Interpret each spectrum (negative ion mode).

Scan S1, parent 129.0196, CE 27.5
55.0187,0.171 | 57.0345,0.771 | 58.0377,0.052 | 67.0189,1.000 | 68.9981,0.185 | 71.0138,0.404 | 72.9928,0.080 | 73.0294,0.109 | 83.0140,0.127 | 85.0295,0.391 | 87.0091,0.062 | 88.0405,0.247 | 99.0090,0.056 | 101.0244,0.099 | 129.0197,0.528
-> The ion is C5H5O4-.
Annotated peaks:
  m/z 55.0187 C3H3O- loss of C2H2O3
  m/z 57.0345 C3H5O- loss of C2O3
  m/z 67.0189 C4H3O- loss of CH2O3
  m/z 68.9981 C3HO2- loss of C2H4O2
  m/z 71.0138 C3H3O2- loss of C2H2O2
  m/z 72.9928 C2HO3- loss of C3H4O
  m/z 73.0294 C3H5O2- loss of C2O2
  m/z 83.0140 C4H3O2- loss of CH2O2
  m/z 85.0295 C4H5O2- loss of CO2
  m/z 87.0091 C3H3O3- loss of C2H2O
  m/z 99.0090 C4H3O3- loss of CH2O
  m/z 101.0244 C4H5O3- loss of CO
  m/z 129.0197 C5H5O4- precursor

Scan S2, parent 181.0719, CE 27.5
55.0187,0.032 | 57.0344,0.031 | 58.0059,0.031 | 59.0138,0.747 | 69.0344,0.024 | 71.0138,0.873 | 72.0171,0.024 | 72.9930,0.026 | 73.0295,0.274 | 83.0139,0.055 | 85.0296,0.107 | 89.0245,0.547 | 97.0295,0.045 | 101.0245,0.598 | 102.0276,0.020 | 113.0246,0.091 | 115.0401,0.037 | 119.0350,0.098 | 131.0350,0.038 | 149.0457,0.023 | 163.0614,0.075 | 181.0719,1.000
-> Level 3: C6H14O6 | [M-H]- | Mannitol or isomer | OCC(O)C(O)C(O)C(O)CO. Compound class: Organic oxygen compounds / Organooxygen compounds. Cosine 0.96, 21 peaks.
Annotated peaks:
  m/z 55.0187 C3H3O-
  m/z 57.0344 C3H5O-
  m/z 59.0138 C2H3O2-
  m/z 69.0344 C4H5O-
  m/z 71.0138 C3H3O2-
  m/z 73.0295 C3H5O2-
  m/z 83.0139 C4H3O2- loss of C2H10O4
  m/z 85.0296 C4H5O2- loss of C2H8O4
  m/z 89.0245 C3H5O3- loss of C3H8O3
  m/z 97.0295 C5H5O2- loss of CH8O4
  m/z 101.0245 C4H5O3- loss of C2H8O3
  m/z 113.0246 C5H5O3- loss of CH8O3
  m/z 115.0401 C5H7O3- loss of CH6O3
  m/z 119.0350 C4H7O4- loss of C2H6O2
  m/z 131.0350 C5H7O4- loss of CH6O2
  m/z 149.0457 C5H9O5- loss of CH4O
  m/z 163.0614 C6H11O5- loss of H2O
  m/z 181.0719 C6H13O6- precursor

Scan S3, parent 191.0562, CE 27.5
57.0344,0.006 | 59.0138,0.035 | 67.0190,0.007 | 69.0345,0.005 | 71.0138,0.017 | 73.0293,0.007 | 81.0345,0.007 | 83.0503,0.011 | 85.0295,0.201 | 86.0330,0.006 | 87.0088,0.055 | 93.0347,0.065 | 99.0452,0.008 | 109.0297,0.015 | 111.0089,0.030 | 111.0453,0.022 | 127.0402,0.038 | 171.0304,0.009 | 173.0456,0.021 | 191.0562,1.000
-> Neutral formula C7H12O6 ([M-H]-); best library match Quinic acid, SMILES O=C(O)C1(O)CC(O)C(O)C(O)C1. Stereochemistry is not determined. Belongs to Organooxygen compounds. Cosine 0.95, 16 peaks.
Annotated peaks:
  m/z 59.0138 C2H3O2- acetate or sugar cross-ring ion
  m/z 67.0190 C4H3O-
  m/z 69.0345 C4H5O-
  m/z 71.0138 C3H3O2-
  m/z 73.0293 C3H5O2-
  m/z 81.0345 C5H5O-
  m/z 83.0503 C5H7O-
  m/z 85.0295 C4H5O2-
  m/z 87.0088 C3H3O3-
  m/z 93.0347 C6H5O- loss of CH6O5
  m/z 99.0452 C5H7O2- loss of C2H4O4
  m/z 109.0297 C6H5O2- loss of CH6O4
  m/z 111.0453 C6H7O2- loss of CH4O4
  m/z 127.0402 C6H7O3- loss of CH2O2 + H2O
  m/z 173.0456 C7H9O5- loss of H2O
  m/z 191.0562 C7H11O6- precursor

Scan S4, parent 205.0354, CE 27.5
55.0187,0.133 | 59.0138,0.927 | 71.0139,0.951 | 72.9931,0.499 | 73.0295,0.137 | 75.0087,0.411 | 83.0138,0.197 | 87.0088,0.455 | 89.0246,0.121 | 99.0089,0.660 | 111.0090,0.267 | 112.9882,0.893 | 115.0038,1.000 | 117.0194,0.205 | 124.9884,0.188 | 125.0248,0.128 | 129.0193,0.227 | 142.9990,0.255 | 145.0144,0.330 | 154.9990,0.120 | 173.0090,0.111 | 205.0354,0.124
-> The ion is C7H9O7-.
Annotated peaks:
  m/z 55.0187 C3H3O-
  m/z 59.0138 C2H3O2-
  m/z 71.0139 C3H3O2-
  m/z 72.9931 C2HO3-
  m/z 73.0295 C3H5O2-
  m/z 75.0087 C2H3O3-
  m/z 83.0138 C4H3O2-
  m/z 87.0088 C3H3O3-
  m/z 89.0246 C3H5O3-
  m/z 99.0089 C4H3O3-
  m/z 111.0090 C5H3O3- loss of C2H6O4
  m/z 112.9882 C4HO4- loss of C3H8O3
  m/z 115.0038 C4H3O4- loss of C3H6O3
  m/z 117.0194 C4H5O4- loss of C3H4O3
  m/z 125.0248 C6H5O3- loss of CH4O4
  m/z 129.0193 C5H5O4- loss of C2H4O3
  m/z 142.9990 C5H3O5- loss of C2H6O2
  m/z 145.0144 C5H5O5- loss of C2H4O2
  m/z 173.0090 C6H5O6- loss of CH4O
  m/z 205.0354 C7H9O7- precursor

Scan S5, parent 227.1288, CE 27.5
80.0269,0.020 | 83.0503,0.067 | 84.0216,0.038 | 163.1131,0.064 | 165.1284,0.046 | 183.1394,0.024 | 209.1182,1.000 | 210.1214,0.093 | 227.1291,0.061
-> The ion is C12H19O4-.
Annotated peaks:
  m/z 83.0503 C5H7O-
  m/z 163.1131 C11H15O- loss of CH2O2 + H2O
  m/z 165.1284 C11H17O- loss of CH2O3
  m/z 209.1182 C12H17O3- loss of H2O
  m/z 227.1291 C12H19O4- precursor

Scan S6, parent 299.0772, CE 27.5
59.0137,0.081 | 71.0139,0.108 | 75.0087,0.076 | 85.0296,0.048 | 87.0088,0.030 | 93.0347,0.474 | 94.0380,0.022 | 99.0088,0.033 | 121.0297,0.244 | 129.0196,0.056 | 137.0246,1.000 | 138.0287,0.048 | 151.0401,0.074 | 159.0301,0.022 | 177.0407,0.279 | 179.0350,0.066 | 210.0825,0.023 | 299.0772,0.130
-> The ion is C13H15O8-.
Annotated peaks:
  m/z 59.0137 C2H3O2-
  m/z 71.0139 C3H3O2-
  m/z 75.0087 C2H3O3-
  m/z 85.0296 C4H5O2-
  m/z 93.0347 C6H5O-
  m/z 121.0297 C7H5O2-
  m/z 129.0196 C5H5O4-
  m/z 137.0246 C7H5O3-
  m/z 151.0401 C8H7O3-
  m/z 177.0407 C6H9O6-
  m/z 179.0350 C9H7O4-
  m/z 299.0772 C13H15O8- precursor

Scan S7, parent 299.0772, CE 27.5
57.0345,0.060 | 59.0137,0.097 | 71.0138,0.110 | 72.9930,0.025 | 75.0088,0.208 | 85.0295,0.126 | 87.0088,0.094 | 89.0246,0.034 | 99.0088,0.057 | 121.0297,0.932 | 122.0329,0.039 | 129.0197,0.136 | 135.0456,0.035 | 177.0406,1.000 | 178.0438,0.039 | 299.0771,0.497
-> The ion is C13H15O8-.
Annotated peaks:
  m/z 57.0345 C3H5O-
  m/z 59.0137 C2H3O2-
  m/z 71.0138 C3H3O2-
  m/z 75.0088 C2H3O3-
  m/z 85.0295 C4H5O2-
  m/z 87.0088 C3H3O3-
  m/z 99.0088 C4H3O3-
  m/z 121.0297 C7H5O2-
  m/z 129.0197 C5H5O4-
  m/z 177.0406 C6H9O6-
  m/z 299.0771 C13H15O8- precursor

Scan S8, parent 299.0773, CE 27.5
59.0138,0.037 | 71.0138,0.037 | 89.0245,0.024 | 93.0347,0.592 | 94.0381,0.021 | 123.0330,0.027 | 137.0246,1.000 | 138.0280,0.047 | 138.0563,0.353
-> Likely formula C13H16O8 ([M-H]-, ion C13H15O8-).
Structure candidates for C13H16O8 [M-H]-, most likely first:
  Benzoic acid + 1O, O-Hex, O=C(O)c1ccc(OC2OC(CO)C(O)C(O)C2O)cc1, p=0.15
  other, p=0.85
Annotated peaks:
  m/z 93.0347 C6H5O-
  m/z 137.0246 C7H5O3-

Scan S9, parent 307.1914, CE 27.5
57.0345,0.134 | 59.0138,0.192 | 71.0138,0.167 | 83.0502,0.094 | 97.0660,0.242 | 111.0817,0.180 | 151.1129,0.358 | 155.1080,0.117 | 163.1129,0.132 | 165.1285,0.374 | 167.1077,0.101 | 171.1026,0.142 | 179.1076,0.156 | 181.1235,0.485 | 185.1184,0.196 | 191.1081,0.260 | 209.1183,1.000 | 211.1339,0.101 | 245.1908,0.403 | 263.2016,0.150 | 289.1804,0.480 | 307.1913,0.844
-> The ion is C18H27O4-.
Annotated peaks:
  m/z 57.0345 C3H5O-
  m/z 59.0138 C2H3O2-
  m/z 71.0138 C3H3O2-
  m/z 83.0502 C5H7O-
  m/z 97.0660 C6H9O-
  m/z 111.0817 C7H11O-
  m/z 151.1129 C10H15O-
  m/z 155.1080 C9H15O2-
  m/z 163.1129 C11H15O-
  m/z 165.1285 C11H17O-
  m/z 167.1077 C10H15O2-
  m/z 171.1026 C9H15O3-
  m/z 179.1076 C11H15O2-
  m/z 181.1235 C11H17O2-
  m/z 185.1184 C10H17O3-
  m/z 191.1081 C12H15O2-
  m/z 209.1183 C12H17O3- loss of C6H10O
  m/z 211.1339 C12H19O3- loss of C6H8O
  m/z 245.1908 C17H25O- loss of CH2O3
  m/z 263.2016 C17H27O2- loss of CO2
  m/z 289.1804 C18H25O3- loss of H2O
  m/z 307.1913 C18H27O4- precursor

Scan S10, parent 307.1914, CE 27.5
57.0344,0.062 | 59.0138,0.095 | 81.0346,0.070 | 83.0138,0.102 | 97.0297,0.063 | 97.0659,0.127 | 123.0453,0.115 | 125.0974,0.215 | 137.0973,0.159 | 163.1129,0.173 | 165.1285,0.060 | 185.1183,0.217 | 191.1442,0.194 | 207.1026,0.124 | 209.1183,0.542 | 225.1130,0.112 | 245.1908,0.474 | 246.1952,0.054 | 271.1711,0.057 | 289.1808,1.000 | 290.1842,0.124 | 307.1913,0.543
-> The ion is C18H27O4-.
Annotated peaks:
  m/z 57.0344 C3H5O-
  m/z 59.0138 C2H3O2-
  m/z 81.0346 C5H5O-
  m/z 83.0138 C4H3O2-
  m/z 97.0297 C5H5O2-
  m/z 97.0659 C6H9O-
  m/z 123.0453 C7H7O2-
  m/z 125.0974 C8H13O-
  m/z 137.0973 C9H13O-
  m/z 163.1129 C11H15O-
  m/z 165.1285 C11H17O-
  m/z 185.1183 C10H17O3-
  m/z 191.1442 C13H19O-
  m/z 207.1026 C12H15O3-
  m/z 209.1183 C12H17O3- loss of C6H10O
  m/z 225.1130 C12H17O4- loss of C6H10
  m/z 245.1908 C17H25O- loss of CH2O3
  m/z 271.1711 C18H23O2- loss of 2 H2O
  m/z 289.1808 C18H25O3- loss of H2O
  m/z 307.1913 C18H27O4- precursor

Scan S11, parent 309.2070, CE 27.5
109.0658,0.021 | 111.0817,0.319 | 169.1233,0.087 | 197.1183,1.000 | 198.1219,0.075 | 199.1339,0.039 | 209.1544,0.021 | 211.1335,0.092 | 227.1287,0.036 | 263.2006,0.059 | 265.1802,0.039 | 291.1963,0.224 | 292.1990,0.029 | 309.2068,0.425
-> The ion is C18H29O4-.
Annotated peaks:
  m/z 111.0817 C7H11O-
  m/z 169.1233 C10H17O2-
  m/z 197.1183 C11H17O3-
  m/z 211.1335 C12H19O3- loss of C6H10O
  m/z 291.1963 C18H27O3- loss of H2O
  m/z 309.2068 C18H29O4- precursor

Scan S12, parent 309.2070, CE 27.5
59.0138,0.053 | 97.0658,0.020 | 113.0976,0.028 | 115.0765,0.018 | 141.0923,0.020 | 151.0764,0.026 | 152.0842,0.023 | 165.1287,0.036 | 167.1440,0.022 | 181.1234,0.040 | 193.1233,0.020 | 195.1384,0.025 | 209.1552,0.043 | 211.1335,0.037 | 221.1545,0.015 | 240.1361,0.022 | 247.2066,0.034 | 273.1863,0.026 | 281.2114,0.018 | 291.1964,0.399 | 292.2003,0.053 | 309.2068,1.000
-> The ion is C18H29O4-.
Annotated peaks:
  m/z 59.0138 C2H3O2-
  m/z 97.0658 C6H9O-
  m/z 113.0976 C7H13O-
  m/z 115.0765 C6H11O2-
  m/z 141.0923 C8H13O2-
  m/z 151.0764 C9H11O2-
  m/z 165.1287 C11H17O-
  m/z 167.1440 C11H19O-
  m/z 181.1234 C11H17O2-
  m/z 193.1233 C12H17O2-
  m/z 195.1384 C12H19O2-
  m/z 209.1552 C13H21O2-
  m/z 211.1335 C12H19O3- loss of C6H10O
  m/z 247.2066 C17H27O- loss of CH2O3
  m/z 273.1863 C18H25O2- loss of 2 H2O
  m/z 281.2114 C17H29O3- loss of CO
  m/z 291.1964 C18H27O3- loss of H2O
  m/z 309.2068 C18H29O4- precursor
